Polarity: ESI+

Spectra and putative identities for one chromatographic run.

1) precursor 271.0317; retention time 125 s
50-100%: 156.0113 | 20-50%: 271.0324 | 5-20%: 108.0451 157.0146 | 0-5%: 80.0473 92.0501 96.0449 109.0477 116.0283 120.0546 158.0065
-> [M+H]+ of sulfamethizole (C9H10N4O2S2); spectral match. Cc1nnc(NS(=O)(=O)c2ccc(N)cc2)s1. Class: Benzene and substituted derivatives.
Assigned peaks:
  92.0501 = C6H6N+ (piece *c1ccc(N)cc1)
  108.0451 = C6H6NO+ (C3H5N3OS2 lost)
  116.0283 = C3H6N3S+ (C6H5NO2S lost)
  156.0113 = C6H6NO2S+ (piece *S(=O)(=O)c1ccc(N)cc1)
  271.0324 = C9H11N4O2S2+ (precursor)

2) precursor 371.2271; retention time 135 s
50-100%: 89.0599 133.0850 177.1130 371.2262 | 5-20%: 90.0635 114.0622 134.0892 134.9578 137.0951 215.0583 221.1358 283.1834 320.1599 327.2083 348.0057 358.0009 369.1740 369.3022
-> The ion is C16H35O9+.
Assigned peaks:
  89.0599 = C4H9O2+
  133.0850 = C6H13O3+
  137.0951 = C9H13O+
  371.2262 = C16H35O9+ (precursor)

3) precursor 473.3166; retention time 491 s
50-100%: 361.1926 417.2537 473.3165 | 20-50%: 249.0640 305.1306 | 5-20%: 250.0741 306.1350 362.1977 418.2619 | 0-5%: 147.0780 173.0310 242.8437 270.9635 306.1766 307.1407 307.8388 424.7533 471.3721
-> C29H46O3P+; most likely C29H45O3P as [M+H]+. No structure assigned. Class: Benzene and substituted derivatives.
Assigned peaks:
  250.0741 = C13H15O3P+•
  305.1306 = C17H22O3P+ (C12H24 lost)
  361.1926 = C21H30O3P+ (C8H16 lost)
  417.2537 = C25H38O3P+ (C4H8 lost)
  418.2619 = C25H39O3P+•
  473.3165 = C29H46O3P+ (precursor)
Chance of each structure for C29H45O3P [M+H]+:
  CC(C)(C)c1ccc(OP(C)(=O)Oc2ccc(C(C)(C)C)cc2C(C)(C)C)c(C(C)(C)C)c1 (25%)
  bis(2,4-ditert-butylphenyl) methyl phosphite, COP(Oc1ccc(C(C)(C)C)cc1C(C)(C)C)Oc1ccc(C(C)(C)C)cc1C(C)(C)C (14%)
  Cc1cc(C(C)(C)C)c(OP(O)Oc2ccc(C(C)(C)C)cc2C(C)(C)C)c(C(C)(C)C)c1 (11%)
  other (50%)

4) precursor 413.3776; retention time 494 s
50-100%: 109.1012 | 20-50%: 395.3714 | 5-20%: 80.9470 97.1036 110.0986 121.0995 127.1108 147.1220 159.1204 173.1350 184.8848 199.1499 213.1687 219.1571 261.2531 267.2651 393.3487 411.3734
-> The ion is C29H49O+. Class: Steroids and steroid derivatives.
Assigned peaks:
  109.1012 = C8H13+
  127.1108 = C8H15O+
Chance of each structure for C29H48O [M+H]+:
  24-Methylenelophenol, C=C(CCC(C)C1CCC2C3=CCC4C(C)C(O)CCC4(C)C3CCC21C)C(C)C (25%)
  CC(C)CCCC(C)C1CCC2(C)C3=CCC4C(C)C(O)CCC4(C)C3=CCC12C (12%)
  4,4-dimethyl-8,14-cholestadien-3beta-ol, CC(C)CCCC(C)C1CC=C2C3=C(CCC21C)C1(C)CCC(O)C(C)(C)C1CC3 (8%)
  (3beta,4alpha,5alpha,23E)-4-Methylergosta-7,23-dien-3-ol, CC(=CCC(C)C1CCC2C3=CCC4C(C)C(O)CCC4(C)C3CCC21C)C(C)C (8%)
  other (47%)
